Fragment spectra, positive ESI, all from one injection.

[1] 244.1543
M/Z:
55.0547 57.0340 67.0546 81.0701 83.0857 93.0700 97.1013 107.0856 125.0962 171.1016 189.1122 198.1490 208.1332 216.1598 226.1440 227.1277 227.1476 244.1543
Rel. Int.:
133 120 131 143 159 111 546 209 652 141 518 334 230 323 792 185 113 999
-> The ion is C12H22NO4+. (p = 1.00). RT = 2.5 min.
Fragment ions: m/z 244.1543 C12H22NO4+ (precursor); m/z 227.1277 C12H19O4+ loss of NH3; m/z 226.1440 C12H20NO3+ loss of H2O; m/z 216.1598 C11H22NO3+ loss of CO; m/z 208.1332 C12H18NO2+ loss of 2 H2O; m/z 198.1490 C11H20NO2+ loss of CH2O2; m/z 189.1122 C9H17O4+ loss of C3H5N; m/z 171.1016 C9H15O3+ loss of C3H7NO; m/z 125.0962 C8H13O+; m/z 107.0856 C8H11+; m/z 97.1013 C7H13+; m/z 93.0700 C7H9+; m/z 83.0857 C6H11+; m/z 81.0701 C6H9+; m/z 67.0546 C5H7+; m/z 57.0340 C3H5O+; m/z 55.0547 C4H7+

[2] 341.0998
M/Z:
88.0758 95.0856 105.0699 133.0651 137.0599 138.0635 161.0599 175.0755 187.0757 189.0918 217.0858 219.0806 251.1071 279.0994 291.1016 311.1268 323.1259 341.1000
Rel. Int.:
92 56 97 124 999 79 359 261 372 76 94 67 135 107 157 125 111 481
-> C17H18NaO6+; most likely C17H18O6 as [M+Na]+. No structure assigned. This ion alone may not settle the call. (p = 0.93). RT = 2.5 min.
Fragment ions: m/z 341.1000 C17H18NaO6+ (precursor); m/z 279.0994 C16H16NaO3+ loss of CH2O3; m/z 219.0806 C16H11O+; m/z 217.0858 C13H13O3+; m/z 189.0918 C12H13O2+; m/z 187.0757 C12H11O2+; m/z 175.0755 C11H11O2+; m/z 161.0599 C10H9O2+; m/z 137.0599 C8H9O2+; m/z 133.0651 C9H9O+; m/z 105.0699 C8H9+; m/z 95.0856 C7H11+

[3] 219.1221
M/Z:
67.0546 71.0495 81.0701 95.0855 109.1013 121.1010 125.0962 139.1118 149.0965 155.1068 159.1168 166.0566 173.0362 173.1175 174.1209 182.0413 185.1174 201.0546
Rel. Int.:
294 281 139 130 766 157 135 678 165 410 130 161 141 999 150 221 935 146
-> C10H19O5+; most likely C10H18O5 as [M+H]+. No structure assigned. (p = 0.95). RT = 2.5 min.
Fragment ions: m/z 173.1175 C9H17O3+ loss of CH2O2; m/z 155.1068 C9H15O2+ loss of CH2O2 + H2O; m/z 139.1118 C9H15O+ loss of CH4O4; m/z 125.0962 C8H13O+ loss of C2H6O4; m/z 121.1010 C9H13+ loss of CH6O5; m/z 109.1013 C8H13+; m/z 95.0855 C7H11+; m/z 81.0701 C6H9+; m/z 71.0495 C4H7O+; m/z 67.0546 C5H7+
Chance of each structure for C10H18O5 [M+H]+: 0.12 2-Hydroxydecanedioic acid, O=C(O)CCCCCCCC(O)C(=O)O; 0.88 none of these

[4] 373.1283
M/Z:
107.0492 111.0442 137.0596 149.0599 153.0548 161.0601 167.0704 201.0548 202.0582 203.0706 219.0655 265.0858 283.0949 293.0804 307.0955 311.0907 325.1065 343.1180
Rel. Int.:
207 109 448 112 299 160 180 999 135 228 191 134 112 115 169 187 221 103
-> Ion formula probably C20H21O7+. (p = 0.78). RT = 2.5 min.
Fragment ions: m/z 343.1180 C19H19O6+ loss of CH2O; m/z 325.1065 C19H17O5+ loss of CH4O2; m/z 311.0907 C18H15O5+ loss of C2H6O2; m/z 307.0955 C19H15O4+ loss of CH6O3; m/z 293.0804 C18H13O4+ loss of C2H8O3; m/z 283.0949 C17H15O4+ loss of C3H6O3; m/z 265.0858 C17H13O3+; m/z 219.0655 C12H11O4+; m/z 203.0706 C12H11O3+; m/z 201.0548 C12H9O3+; m/z 167.0704 C9H11O3+; m/z 161.0601 C10H9O2+; m/z 153.0548 C8H9O3+; m/z 149.0599 C9H9O2+; m/z 137.0596 C8H9O2+; m/z 111.0442 C6H7O2+; m/z 107.0492 C7H7O+

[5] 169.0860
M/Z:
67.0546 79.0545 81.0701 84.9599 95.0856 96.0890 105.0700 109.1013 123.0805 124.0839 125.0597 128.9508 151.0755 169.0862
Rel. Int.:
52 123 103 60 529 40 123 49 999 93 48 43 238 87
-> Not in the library, but it fragments like Terrein (CCCC1CC(=O)C(=O)C1=O) offset by +14.0157 = +CH2. So [M+H]+ of C9H12O3. Probably one more CH2 (methylated form or homolog); the site is not known. The link is tentative. RT = 2.6 min.
Fragment ions: m/z 169.0862 C9H13O3+ (precursor); m/z 151.0755 C9H11O2+ loss of H2O; m/z 125.0597 C7H9O2+ loss of C2H4O; m/z 123.0805 C8H11O+ loss of CH2O2; m/z 105.0700 C8H9+ loss of CH2O2 + H2O; m/z 95.0856 C7H11+ loss of C2H2O3; m/z 81.0701 C6H9+ loss of C3H4O3; m/z 79.0545 C6H7+ loss of C3H6O3; m/z 67.0546 C5H7+

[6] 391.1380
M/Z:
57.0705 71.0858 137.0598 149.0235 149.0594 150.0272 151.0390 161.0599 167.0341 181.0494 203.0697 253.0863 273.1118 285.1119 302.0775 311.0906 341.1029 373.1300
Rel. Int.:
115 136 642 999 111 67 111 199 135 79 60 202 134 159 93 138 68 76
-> C20H23O8+; most likely C20H22O8 as [M+H]+. No structure assigned. (p = 0.73). RT = 2.6 min.
Fragment ions: m/z 373.1300 C20H21O7+ loss of H2O; m/z 341.1029 C19H17O6+ loss of CH6O2; m/z 311.0906 C18H15O5+ loss of C2H8O3; m/z 285.1119 C17H17O4+; m/z 273.1118 C16H17O4+; m/z 253.0863 C16H13O3+; m/z 203.0697 C12H11O3+; m/z 181.0494 C9H9O4+; m/z 167.0341 C8H7O4+; m/z 161.0599 C10H9O2+; m/z 151.0390 C8H7O3+; m/z 149.0594 C9H9O2+; m/z 149.0235 C8H5O3+; m/z 137.0598 C8H9O2+; m/z 71.0858 C5H11+; m/z 57.0705 C4H9+
Chance of each structure for C20H22O8 [M+H]+: 0.13 COc1cc(C2Oc3c(OC)cc(C(=O)C(O)CO)cc3C2CO)ccc1O; 0.87 none of these

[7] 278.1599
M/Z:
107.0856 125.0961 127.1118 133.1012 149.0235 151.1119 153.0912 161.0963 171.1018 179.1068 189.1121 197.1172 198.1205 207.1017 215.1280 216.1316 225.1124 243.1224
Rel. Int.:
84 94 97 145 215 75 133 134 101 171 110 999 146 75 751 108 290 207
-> C12H24NO6+; most likely C12H20O6 as [M+NH4]+. No structure assigned. (p = 0.97). RT = 2.6 min.
Fragment ions: m/z 243.1224 C12H19O5+ loss of H2O + NH3; m/z 225.1124 C12H17O4+ loss of 2 H2O + NH3; m/z 215.1280 C11H19O4+ loss of CH5NO2; m/z 207.1017 C12H15O3+ loss of H9NO3; m/z 197.1172 C11H17O3+ loss of CH7NO3; m/z 189.1121 C9H17O4+ loss of C3H7NO2; m/z 179.1068 C11H15O2+ loss of CH9NO4; m/z 171.1018 C9H15O3+; m/z 161.0963 C11H13O+; m/z 153.0912 C9H13O2+; m/z 151.1119 C10H15O+; m/z 149.0235 C8H5O3+; m/z 133.1012 C10H13+; m/z 127.1118 C8H15O+; m/z 125.0961 C8H13O+; m/z 107.0856 C8H11+
Chance of each structure for C12H20O6 [M+NH4]+: 0.14 O=C(O)CCCCCCCC(=O)CC(O)C(=O)O (in silico); 0.09 8-[(2S,4S)-2,4-dihydroxy-3-oxooxolan-2-yl]octanoic acid, O=C(O)CCCCCCCC1(O)OCC(O)C1=O; 0.77 none of these

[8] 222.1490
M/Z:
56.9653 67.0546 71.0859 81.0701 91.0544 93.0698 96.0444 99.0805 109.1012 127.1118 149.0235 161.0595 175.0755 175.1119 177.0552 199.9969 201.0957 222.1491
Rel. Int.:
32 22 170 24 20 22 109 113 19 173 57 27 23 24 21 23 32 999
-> The ion is C13H20NO2+. (p = 0.99). RT = 2.6 min.
Fragment ions: m/z 222.1491 C13H20NO2+ (precursor); m/z 175.1119 C12H15O+ loss of CH5NO; m/z 127.1118 C8H15O+ loss of C5H5NO; m/z 109.1012 C8H13+; m/z 99.0805 C6H11O+; m/z 96.0444 C5H6NO+; m/z 93.0698 C7H9+; m/z 91.0544 C7H7+; m/z 81.0701 C6H9+; m/z 71.0859 C5H11+; m/z 67.0546 C5H7+

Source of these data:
Mass spectrometer: Q Exactive
Sample metadata: run type: medium control; material: bedding
Title: ONR RatStudy
